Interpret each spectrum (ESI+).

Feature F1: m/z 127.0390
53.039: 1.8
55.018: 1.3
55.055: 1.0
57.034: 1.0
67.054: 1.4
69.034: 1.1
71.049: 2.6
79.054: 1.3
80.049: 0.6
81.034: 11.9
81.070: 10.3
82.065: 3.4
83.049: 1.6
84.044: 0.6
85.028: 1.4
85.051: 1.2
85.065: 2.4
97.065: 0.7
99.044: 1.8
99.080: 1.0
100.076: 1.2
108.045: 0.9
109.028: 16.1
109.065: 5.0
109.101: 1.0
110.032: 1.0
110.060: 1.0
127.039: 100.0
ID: Ion formula C6H7O3+; adduct and structure open. Observed at 1.9 min.
Assigned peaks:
m/z 127.039 C6H7O3+ precursor
m/z 109.028 C6H5O2+ loss of H2O
m/z 99.044 C5H7O2+ loss of CO
m/z 85.028 C4H5O2+ loss of C2H2O
m/z 83.049 C5H7O+ loss of CO2
m/z 81.034 C5H5O+ loss of CH2O2
m/z 71.049 C4H7O+ loss of C2O2
m/z 69.034 C4H5O+ loss of C2H2O2
m/z 57.034 C3H5O+ loss of C3H2O2
m/z 55.055 C4H7+ loss of C2O3
m/z 55.018 C3H3O+ loss of C3H4O2
m/z 53.039 C4H5+ loss of C2H2O3

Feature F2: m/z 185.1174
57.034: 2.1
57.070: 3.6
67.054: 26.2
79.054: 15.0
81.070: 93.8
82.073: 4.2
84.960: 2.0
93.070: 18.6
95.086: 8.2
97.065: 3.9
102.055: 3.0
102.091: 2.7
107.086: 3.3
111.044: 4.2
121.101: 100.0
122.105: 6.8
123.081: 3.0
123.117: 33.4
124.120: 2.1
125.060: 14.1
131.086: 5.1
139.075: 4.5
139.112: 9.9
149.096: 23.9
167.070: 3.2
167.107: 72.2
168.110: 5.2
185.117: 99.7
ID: Ion formula C10H17O3+; adduct and structure open. Observed at 1.9 min.
Assigned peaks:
m/z 185.117 C10H17O3+ precursor
m/z 167.107 C10H15O2+ loss of H2O
m/z 149.096 C10H13O+ loss of 2 H2O
m/z 139.112 C9H15O+ loss of CH2O2
m/z 139.075 C8H11O2+ loss of C2H6O
m/z 131.086 C10H11+ loss of 3 H2O
m/z 125.060 C7H9O2+ loss of C3H8O
m/z 123.117 C9H15+ loss of CH2O3
m/z 111.044 C6H7O2+ loss of C4H10O
m/z 95.086 C7H11+ loss of C3H6O3
m/z 93.070 C7H9+ loss of C3H8O3
m/z 81.070 C6H9+
m/z 79.054 C6H7+
m/z 67.054 C5H7+

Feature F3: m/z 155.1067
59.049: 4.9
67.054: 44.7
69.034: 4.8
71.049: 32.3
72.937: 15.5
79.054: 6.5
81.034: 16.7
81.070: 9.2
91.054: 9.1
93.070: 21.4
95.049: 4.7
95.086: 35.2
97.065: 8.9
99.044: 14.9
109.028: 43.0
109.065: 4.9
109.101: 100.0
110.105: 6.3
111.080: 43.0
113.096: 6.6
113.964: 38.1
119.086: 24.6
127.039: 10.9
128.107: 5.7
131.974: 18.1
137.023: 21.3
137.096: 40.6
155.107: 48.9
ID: Ion formula C9H15O2+; adduct and structure open. Observed at 1.9 min.
Assigned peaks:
m/z 155.107 C9H15O2+ precursor
m/z 137.096 C9H13O+ loss of H2O
m/z 119.086 C9H11+ loss of 2 H2O
m/z 113.096 C7H13O+ loss of C2H2O
m/z 111.080 C7H11O+ loss of C2H4O
m/z 109.101 C8H13+ loss of CH2O2
m/z 109.065 C7H9O+ loss of C2H6O
m/z 99.044 C5H7O2+ loss of C4H8
m/z 97.065 C6H9O+ loss of C3H6O
m/z 95.086 C7H11+ loss of C2H4O2
m/z 95.049 C6H7O+ loss of C3H8O
m/z 93.070 C7H9+ loss of C2H6O2
m/z 91.054 C7H7+ loss of C2H8O2
m/z 81.070 C6H9+ loss of C3H6O2
m/z 81.034 C5H5O+ loss of C4H10O
m/z 79.054 C6H7+ loss of C3H8O2
m/z 71.049 C4H7O+ loss of C5H8O
m/z 69.034 C4H5O+ loss of C5H10O
m/z 67.054 C5H7+ loss of C4H8O2
m/z 59.049 C3H7O+ loss of C6H8O

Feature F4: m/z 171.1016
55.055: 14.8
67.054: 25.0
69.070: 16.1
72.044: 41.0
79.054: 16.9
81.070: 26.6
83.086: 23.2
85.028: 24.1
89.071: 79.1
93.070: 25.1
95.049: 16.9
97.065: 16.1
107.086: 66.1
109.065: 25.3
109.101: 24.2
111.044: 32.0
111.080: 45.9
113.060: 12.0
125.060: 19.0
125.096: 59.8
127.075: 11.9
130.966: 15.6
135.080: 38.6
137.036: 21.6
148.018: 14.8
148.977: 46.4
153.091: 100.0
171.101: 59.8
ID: Ion C9H15O3+, likely [M+H]+ of C9H14O3; structure open. Observed at 2.0 min.
Assigned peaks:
m/z 171.101 C9H15O3+ precursor
m/z 153.091 C9H13O2+ loss of H2O
m/z 135.080 C9H11O+ loss of 2 H2O
m/z 127.075 C7H11O2+ loss of C2H4O
m/z 125.096 C8H13O+ loss of CH2O2
m/z 125.060 C7H9O2+ loss of C2H6O
m/z 113.060 C6H9O2+ loss of C3H6O
m/z 111.080 C7H11O+ loss of C2H4O2
m/z 111.044 C6H7O2+ loss of C3H8O
m/z 109.101 C8H13+ loss of CH2O3
m/z 109.065 C7H9O+ loss of C2H6O2
m/z 107.086 C8H11+ loss of CH2O2 + H2O
m/z 97.065 C6H9O+ loss of C3H6O2
m/z 95.049 C6H7O+ loss of C3H8O2
m/z 93.070 C7H9+ loss of C2H6O3
m/z 85.028 C4H5O2+ loss of C5H10O
m/z 83.086 C6H11+ loss of C3H4O3
m/z 81.070 C6H9+ loss of C3H6O3
m/z 79.054 C6H7+ loss of C3H8O3
m/z 69.070 C5H9+
m/z 67.054 C5H7+
m/z 55.055 C4H7+

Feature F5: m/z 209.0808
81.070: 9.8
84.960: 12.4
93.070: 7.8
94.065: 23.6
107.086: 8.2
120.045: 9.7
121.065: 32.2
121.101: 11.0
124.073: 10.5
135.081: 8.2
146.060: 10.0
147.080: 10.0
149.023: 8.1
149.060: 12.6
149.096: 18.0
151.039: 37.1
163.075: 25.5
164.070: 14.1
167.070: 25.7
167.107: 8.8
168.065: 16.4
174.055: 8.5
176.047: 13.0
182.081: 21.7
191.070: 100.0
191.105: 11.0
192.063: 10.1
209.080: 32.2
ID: Ion formula C11H13O4+; adduct and structure open. Observed at 2.0 min.
Assigned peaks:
m/z 209.080 C11H13O4+ precursor
m/z 191.070 C11H11O3+ loss of H2O
m/z 176.047 C10H8O3+•
m/z 167.070 C9H11O3+ loss of C2H2O
m/z 163.075 C10H11O2+ loss of CH2O2
m/z 151.039 C8H7O3+ loss of C3H6O
m/z 149.060 C9H9O2+ loss of C2H4O2
m/z 149.023 C8H5O3+ loss of C3H8O
m/z 147.080 C10H11O+ loss of CH2O3
m/z 135.081 C9H11O+ loss of C2H2O3
m/z 121.065 C8H9O+ loss of C3H4O3
m/z 107.086 C8H11+
m/z 93.070 C7H9+
m/z 81.070 C6H9+

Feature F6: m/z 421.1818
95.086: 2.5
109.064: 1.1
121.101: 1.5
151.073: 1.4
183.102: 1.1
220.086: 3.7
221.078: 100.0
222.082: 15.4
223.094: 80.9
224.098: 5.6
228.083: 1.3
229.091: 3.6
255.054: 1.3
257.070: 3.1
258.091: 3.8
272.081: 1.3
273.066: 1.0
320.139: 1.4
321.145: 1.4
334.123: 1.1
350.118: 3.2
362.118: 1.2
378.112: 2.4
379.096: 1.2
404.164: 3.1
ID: Ion C20H30NaO8+, likely [M+Na]+ of C20H30O8; structure open. Class: Macrolides and analogues. Observed at 2.0 min.
Structure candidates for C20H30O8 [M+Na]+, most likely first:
CC(O)CC1CCC(=O)C=CC(=O)OC(CC(C)O)CCC(O)C=CC(=O)O1 (in silico): 17%
something else: 83%
Assigned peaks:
m/z 223.094 C10H16NaO4+
m/z 221.078 C10H14NaO4+

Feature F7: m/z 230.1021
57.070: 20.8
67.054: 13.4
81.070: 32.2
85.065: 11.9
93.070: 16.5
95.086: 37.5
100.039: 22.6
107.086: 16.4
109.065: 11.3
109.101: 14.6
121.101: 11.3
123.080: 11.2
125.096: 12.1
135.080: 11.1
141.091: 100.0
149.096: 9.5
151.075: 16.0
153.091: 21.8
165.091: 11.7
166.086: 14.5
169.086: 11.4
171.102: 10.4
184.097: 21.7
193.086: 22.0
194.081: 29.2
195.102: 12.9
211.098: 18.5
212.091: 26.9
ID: Ion C10H16NO5+, likely [M+H]+ of C10H15NO5; structure open. Observed at 2.1 min.
Assigned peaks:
m/z 212.091 C10H14NO4+ loss of H2O
m/z 194.081 C10H12NO3+ loss of 2 H2O
m/z 184.097 C9H14NO3+ loss of CH2O2
m/z 171.102 C9H15O3+ loss of CHNO2
m/z 169.086 C9H13O3+ loss of CH3NO2
m/z 166.086 C9H12NO2+ loss of CH2O2 + H2O
m/z 153.091 C9H13O2+ loss of CH3NO3
m/z 151.075 C9H11O2+ loss of CH5NO3
m/z 141.091 C8H13O2+ loss of C2H3NO3
m/z 135.080 C9H11O+ loss of CH5NO4
m/z 125.096 C8H13O+
m/z 123.080 C8H11O+
m/z 109.101 C8H13+
m/z 109.065 C7H9O+
m/z 107.086 C8H11+
m/z 100.039 C4H6NO2+
m/z 95.086 C7H11+
m/z 93.070 C7H9+
m/z 85.065 C5H9O+
m/z 81.070 C6H9+
m/z 67.054 C5H7+
m/z 57.070 C4H9+

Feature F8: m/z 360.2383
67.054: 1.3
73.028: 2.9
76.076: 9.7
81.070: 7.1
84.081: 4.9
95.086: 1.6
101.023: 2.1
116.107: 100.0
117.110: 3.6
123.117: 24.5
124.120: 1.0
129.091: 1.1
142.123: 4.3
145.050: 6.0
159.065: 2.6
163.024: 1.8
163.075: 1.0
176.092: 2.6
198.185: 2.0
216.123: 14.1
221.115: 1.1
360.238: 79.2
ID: Ion C18H34NO6+, likely [M+H]+ of C18H33NO6; structure open. Observed at 2.1 min.
Assigned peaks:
m/z 360.238 C18H34NO6+ precursor
m/z 216.123 C10H18NO4+
m/z 145.050 C6H9O4+
m/z 142.123 C8H16NO+
m/z 123.117 C9H15+
m/z 116.107 C6H14NO+
m/z 84.081 C5H10N+
m/z 81.070 C6H9+
m/z 76.076 C3H10NO+

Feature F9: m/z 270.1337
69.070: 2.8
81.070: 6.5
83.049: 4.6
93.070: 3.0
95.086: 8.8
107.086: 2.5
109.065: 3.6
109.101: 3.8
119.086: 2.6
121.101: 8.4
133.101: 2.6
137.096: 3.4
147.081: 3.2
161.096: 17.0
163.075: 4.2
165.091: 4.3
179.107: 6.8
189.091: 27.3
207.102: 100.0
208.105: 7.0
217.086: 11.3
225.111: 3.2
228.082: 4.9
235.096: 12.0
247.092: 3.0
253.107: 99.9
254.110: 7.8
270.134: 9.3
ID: Ion C13H20NO5+, likely [M+NH4]+ of C13H16O5; structure open. Observed at 2.1 min.
Assigned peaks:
m/z 270.134 C13H20NO5+ precursor
m/z 253.107 C13H17O5+ loss of NH3
m/z 235.096 C13H15O4+ loss of H2O + NH3
m/z 217.086 C13H13O3+ loss of 2 H2O + NH3
m/z 207.102 C12H15O3+ loss of CH5NO2
m/z 189.091 C12H13O2+ loss of CH7NO3
m/z 179.107 C11H15O2+ loss of C2H5NO3
m/z 165.091 C10H13O2+
m/z 163.075 C10H11O2+
m/z 161.096 C11H13O+
m/z 95.086 C7H11+
m/z 83.049 C5H7O+
m/z 81.070 C6H9+

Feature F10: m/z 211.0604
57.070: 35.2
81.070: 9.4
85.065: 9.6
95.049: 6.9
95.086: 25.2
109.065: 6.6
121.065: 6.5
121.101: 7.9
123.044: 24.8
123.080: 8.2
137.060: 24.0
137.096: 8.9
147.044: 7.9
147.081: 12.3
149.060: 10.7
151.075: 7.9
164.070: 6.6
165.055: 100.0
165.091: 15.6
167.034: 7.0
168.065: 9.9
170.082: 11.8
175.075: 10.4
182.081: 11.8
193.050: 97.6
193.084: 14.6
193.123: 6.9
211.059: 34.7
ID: Ion C10H11O5+, likely [M+H]+ of C10H10O5; structure open. Observed at 2.2 min.
Assigned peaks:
m/z 211.059 C10H11O5+ precursor
m/z 193.050 C10H9O4+ loss of H2O
m/z 167.034 C8H7O4+ loss of C2H4O
m/z 165.055 C9H9O3+ loss of CH2O2
m/z 149.060 C9H9O2+ loss of CH2O3
m/z 147.044 C9H7O2+ loss of CH2O2 + H2O
m/z 137.060 C8H9O2+ loss of C2H2O3
m/z 123.080 C8H11O+ loss of C2O4
m/z 123.044 C7H7O2+ loss of C3H4O3
m/z 121.065 C8H9O+ loss of C2H2O4
m/z 109.065 C7H9O+
m/z 95.086 C7H11+
m/z 95.049 C6H7O+
m/z 81.070 C6H9+

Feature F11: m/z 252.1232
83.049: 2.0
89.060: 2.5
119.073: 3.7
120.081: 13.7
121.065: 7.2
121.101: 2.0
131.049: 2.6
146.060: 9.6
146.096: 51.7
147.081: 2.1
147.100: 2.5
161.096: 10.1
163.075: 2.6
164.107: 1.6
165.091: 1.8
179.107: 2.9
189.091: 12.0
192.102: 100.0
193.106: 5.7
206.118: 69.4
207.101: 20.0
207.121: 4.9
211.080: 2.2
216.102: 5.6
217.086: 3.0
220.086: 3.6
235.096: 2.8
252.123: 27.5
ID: Ion C13H18NO4+, likely [M+H]+ of C13H17NO4; structure open. Class: Carboxylic acids and derivatives. Observed at 2.2 min.
Assigned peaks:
m/z 252.123 C13H18NO4+ precursor
m/z 216.102 C13H14NO2+ loss of 2 H2O
m/z 207.101 C12H15O3+ loss of CH3NO
m/z 206.118 C12H16NO2+ loss of CH2O2
m/z 192.102 C11H14NO2+ loss of C2H4O2
m/z 189.091 C12H13O2+ loss of CH5NO2
m/z 161.096 C11H13O+ loss of C2H5NO3
m/z 146.096 C10H12N+
m/z 146.060 C9H8NO+
m/z 121.065 C8H9O+
m/z 120.081 C8H10N+

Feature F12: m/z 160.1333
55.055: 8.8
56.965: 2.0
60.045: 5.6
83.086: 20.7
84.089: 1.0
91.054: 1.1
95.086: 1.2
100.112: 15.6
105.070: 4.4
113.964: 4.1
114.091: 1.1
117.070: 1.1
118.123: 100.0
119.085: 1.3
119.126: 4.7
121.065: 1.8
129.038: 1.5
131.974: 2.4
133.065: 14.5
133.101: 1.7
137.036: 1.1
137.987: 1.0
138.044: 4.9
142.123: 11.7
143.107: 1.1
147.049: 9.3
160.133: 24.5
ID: Ion formula C8H18NO2+; adduct and structure open. Observed at 2.2 min.
Assigned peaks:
m/z 160.133 C8H18NO2+ precursor
m/z 142.123 C8H16NO+ loss of H2O
m/z 118.123 C6H16NO+ loss of C2H2O
m/z 100.112 C6H14N+ loss of C2H4O2
m/z 83.086 C6H11+ loss of C2H7NO2
m/z 60.045 C2H6NO+
m/z 55.055 C4H7+

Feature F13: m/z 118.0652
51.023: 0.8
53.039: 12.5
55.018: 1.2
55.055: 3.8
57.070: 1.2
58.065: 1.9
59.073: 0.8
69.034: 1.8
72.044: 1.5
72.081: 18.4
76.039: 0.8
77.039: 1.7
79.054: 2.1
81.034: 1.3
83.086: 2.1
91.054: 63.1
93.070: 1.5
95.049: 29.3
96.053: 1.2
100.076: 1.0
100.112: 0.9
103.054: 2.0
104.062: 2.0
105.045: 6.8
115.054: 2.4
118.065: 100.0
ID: Ion formula C8H8N+; adduct and structure open. Observed at 2.2 min.
Assigned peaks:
m/z 118.065 C8H8N+ precursor
m/z 91.054 C7H7+ loss of HCN
m/z 53.039 C4H5+ loss of C4H3N

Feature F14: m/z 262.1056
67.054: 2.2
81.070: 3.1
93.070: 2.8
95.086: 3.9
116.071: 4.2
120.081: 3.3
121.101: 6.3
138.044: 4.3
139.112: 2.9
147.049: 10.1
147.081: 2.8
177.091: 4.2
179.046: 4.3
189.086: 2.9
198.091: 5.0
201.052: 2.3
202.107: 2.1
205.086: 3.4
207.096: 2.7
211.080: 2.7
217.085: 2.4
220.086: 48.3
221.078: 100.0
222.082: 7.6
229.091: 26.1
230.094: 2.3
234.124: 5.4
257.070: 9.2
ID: No confident match or formula. Observed at 2.3 min.

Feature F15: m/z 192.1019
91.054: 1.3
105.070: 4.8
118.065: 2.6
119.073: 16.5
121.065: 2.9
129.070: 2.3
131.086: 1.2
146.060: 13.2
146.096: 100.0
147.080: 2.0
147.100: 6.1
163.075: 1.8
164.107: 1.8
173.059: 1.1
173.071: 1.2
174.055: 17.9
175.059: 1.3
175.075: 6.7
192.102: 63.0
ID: Ion formula C11H14NO2+; adduct and structure open. Observed at 2.3 min.
Assigned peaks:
m/z 192.102 C11H14NO2+ precursor
m/z 175.075 C11H11O2+ loss of NH3
m/z 146.096 C10H12N+ loss of CH2O2
m/z 146.060 C9H8NO+ loss of C2H6O
m/z 119.073 C8H9N+•
m/z 105.070 C8H9+ loss of C3H5NO2

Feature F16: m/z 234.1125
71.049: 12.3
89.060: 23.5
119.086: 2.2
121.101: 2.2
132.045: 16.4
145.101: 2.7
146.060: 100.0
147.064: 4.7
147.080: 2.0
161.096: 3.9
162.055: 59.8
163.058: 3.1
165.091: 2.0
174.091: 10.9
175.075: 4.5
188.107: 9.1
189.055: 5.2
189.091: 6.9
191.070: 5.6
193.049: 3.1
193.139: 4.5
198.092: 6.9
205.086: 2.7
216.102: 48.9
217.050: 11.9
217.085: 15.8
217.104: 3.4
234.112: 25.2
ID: Ion C13H16NO3+, likely [M+H]+ of C13H15NO3; structure open. Observed at 2.3 min.
Assigned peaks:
m/z 234.112 C13H16NO3+ precursor
m/z 217.085 C13H13O3+ loss of NH3
m/z 216.102 C13H14NO2+ loss of H2O
m/z 198.092 C13H12NO+ loss of 2 H2O
m/z 191.070 C11H11O3+ loss of C2H5N
m/z 189.091 C12H13O2+ loss of CH3NO
m/z 189.055 C11H9O3+ loss of C2H7N
m/z 188.107 C12H14NO+ loss of CH2O2
m/z 175.075 C11H11O2+ loss of C2H5NO
m/z 174.091 C11H12NO+ loss of C2H4O2
m/z 162.055 C9H8NO2+ loss of C4H8O
m/z 146.060 C9H8NO+ loss of C4H8O2
m/z 132.045 C8H6NO+
m/z 71.049 C4H7O+

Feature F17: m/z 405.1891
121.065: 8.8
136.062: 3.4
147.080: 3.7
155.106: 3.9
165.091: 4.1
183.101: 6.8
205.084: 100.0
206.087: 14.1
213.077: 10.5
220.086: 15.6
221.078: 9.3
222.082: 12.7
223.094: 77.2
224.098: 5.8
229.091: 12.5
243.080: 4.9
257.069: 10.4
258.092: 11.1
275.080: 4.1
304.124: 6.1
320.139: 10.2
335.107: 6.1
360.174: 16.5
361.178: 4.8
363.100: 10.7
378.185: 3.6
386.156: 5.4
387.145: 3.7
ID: Unknown. Observed at 2.3 min.

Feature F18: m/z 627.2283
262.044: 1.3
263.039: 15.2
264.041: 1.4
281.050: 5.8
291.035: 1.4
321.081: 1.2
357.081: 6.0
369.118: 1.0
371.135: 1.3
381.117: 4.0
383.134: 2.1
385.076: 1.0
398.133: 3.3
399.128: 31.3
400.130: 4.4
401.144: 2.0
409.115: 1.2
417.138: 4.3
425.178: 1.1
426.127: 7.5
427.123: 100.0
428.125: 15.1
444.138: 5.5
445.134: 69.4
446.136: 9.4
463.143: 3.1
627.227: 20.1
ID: Not annotated. Observed at 2.4 min.

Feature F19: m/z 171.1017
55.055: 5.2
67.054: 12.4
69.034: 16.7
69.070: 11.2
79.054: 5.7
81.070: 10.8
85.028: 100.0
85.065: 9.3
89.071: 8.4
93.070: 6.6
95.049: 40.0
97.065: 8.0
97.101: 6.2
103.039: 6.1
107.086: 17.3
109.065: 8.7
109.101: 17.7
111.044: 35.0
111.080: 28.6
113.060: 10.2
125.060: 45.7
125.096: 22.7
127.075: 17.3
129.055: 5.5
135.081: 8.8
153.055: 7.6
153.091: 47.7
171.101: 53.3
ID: Ion formula C9H15O3+; adduct and structure open. Observed at 2.4 min.
Assigned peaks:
m/z 171.101 C9H15O3+ precursor
m/z 153.091 C9H13O2+ loss of H2O
m/z 135.081 C9H11O+ loss of 2 H2O
m/z 129.055 C6H9O3+ loss of C3H6
m/z 127.075 C7H11O2+ loss of C2H4O
m/z 125.096 C8H13O+ loss of CH2O2
m/z 125.060 C7H9O2+ loss of C2H6O
m/z 113.060 C6H9O2+ loss of C3H6O
m/z 111.080 C7H11O+ loss of C2H4O2
m/z 111.044 C6H7O2+ loss of C3H8O
m/z 109.101 C8H13+ loss of CH2O3
m/z 109.065 C7H9O+ loss of C2H6O2
m/z 107.086 C8H11+ loss of CH2O2 + H2O
m/z 103.039 C4H7O3+ loss of C5H8
m/z 97.101 C7H13+ loss of C2H2O3
m/z 97.065 C6H9O+ loss of C3H6O2
m/z 95.049 C6H7O+ loss of C3H8O2
m/z 93.070 C7H9+ loss of C2H6O3
m/z 85.065 C5H9O+ loss of C4H6O2
m/z 85.028 C4H5O2+ loss of C5H10O
m/z 81.070 C6H9+ loss of C3H6O3
m/z 79.054 C6H7+ loss of C3H8O3
m/z 69.070 C5H9+
m/z 69.034 C4H5O+
m/z 67.054 C5H7+
m/z 55.055 C4H7+

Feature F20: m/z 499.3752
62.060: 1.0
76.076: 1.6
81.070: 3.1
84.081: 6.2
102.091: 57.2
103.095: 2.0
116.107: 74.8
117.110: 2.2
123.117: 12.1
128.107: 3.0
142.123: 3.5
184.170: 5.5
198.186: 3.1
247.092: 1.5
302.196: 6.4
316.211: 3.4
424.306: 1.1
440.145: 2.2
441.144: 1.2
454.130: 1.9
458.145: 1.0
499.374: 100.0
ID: Ion C27H51N2O6+, likely [M+H]+ of C27H50N2O6; structure open. Observed at 2.4 min.
Assigned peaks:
m/z 499.374 C27H51N2O6+ precursor
m/z 316.211 C16H30NO5+
m/z 302.196 C15H28NO5+
m/z 198.186 C12H24NO+
m/z 184.170 C11H22NO+
m/z 142.123 C8H16NO+
m/z 128.107 C7H14NO+
m/z 123.117 C9H15+
m/z 116.107 C6H14NO+
m/z 102.091 C5H12NO+
m/z 84.081 C5H10N+
m/z 81.070 C6H9+

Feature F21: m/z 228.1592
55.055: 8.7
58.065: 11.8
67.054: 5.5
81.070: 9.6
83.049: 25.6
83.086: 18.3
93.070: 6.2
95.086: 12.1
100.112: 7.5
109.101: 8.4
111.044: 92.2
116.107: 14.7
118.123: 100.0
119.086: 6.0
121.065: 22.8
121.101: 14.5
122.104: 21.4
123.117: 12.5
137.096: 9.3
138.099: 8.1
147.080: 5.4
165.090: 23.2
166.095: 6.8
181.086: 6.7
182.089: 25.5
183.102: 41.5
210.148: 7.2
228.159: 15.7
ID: Ion formula C12H22NO3+; adduct and structure open. Observed at 2.4 min.
Assigned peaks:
m/z 228.159 C12H22NO3+ precursor
m/z 210.148 C12H20NO2+ loss of H2O
m/z 183.102 C10H15O3+ loss of C2H7N
m/z 165.090 C10H13O2+ loss of C2H9NO
m/z 147.080 C10H11O+ loss of C2H11NO2
m/z 137.096 C9H13O+ loss of C3H9NO2
m/z 123.117 C9H15+
m/z 121.065 C8H9O+
m/z 119.086 C9H11+
m/z 118.123 C6H16NO+
m/z 116.107 C6H14NO+
m/z 111.044 C6H7O2+
m/z 109.101 C8H13+
m/z 100.112 C6H14N+
m/z 95.086 C7H11+
m/z 93.070 C7H9+
m/z 83.086 C6H11+
m/z 83.049 C5H7O+
m/z 81.070 C6H9+
m/z 67.054 C5H7+
m/z 58.065 C3H8N+
m/z 55.055 C4H7+

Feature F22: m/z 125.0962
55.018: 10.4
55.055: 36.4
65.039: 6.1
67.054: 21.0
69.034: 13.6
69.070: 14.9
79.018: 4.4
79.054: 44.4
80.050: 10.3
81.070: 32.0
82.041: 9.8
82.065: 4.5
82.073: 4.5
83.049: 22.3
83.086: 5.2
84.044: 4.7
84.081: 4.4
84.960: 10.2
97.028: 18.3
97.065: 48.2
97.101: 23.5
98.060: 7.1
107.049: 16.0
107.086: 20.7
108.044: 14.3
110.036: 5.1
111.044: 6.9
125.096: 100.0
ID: Ion formula C8H13O+; adduct and structure open. Possibly an in-source product of F19. Observed at 2.5 min.
Assigned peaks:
m/z 125.096 C8H13O+ precursor
m/z 107.086 C8H11+ loss of H2O
m/z 97.101 C7H13+ loss of CO
m/z 97.065 C6H9O+ loss of C2H4
m/z 83.086 C6H11+ loss of C2H2O
m/z 83.049 C5H7O+ loss of C3H6
m/z 81.070 C6H9+ loss of C2H4O
m/z 79.054 C6H7+ loss of C2H6O
m/z 69.070 C5H9+ loss of C3H4O
m/z 69.034 C4H5O+ loss of C4H8
m/z 67.054 C5H7+ loss of C3H6O
m/z 65.039 C5H5+ loss of C3H8O
m/z 55.055 C4H7+ loss of C4H6O
m/z 55.018 C3H3O+ loss of C5H10

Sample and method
Species: Alternaria
Acquired on: Q Exactive
Run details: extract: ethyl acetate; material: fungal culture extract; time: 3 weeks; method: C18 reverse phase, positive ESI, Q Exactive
Project: Chemical and Genetic Fungal Diversity
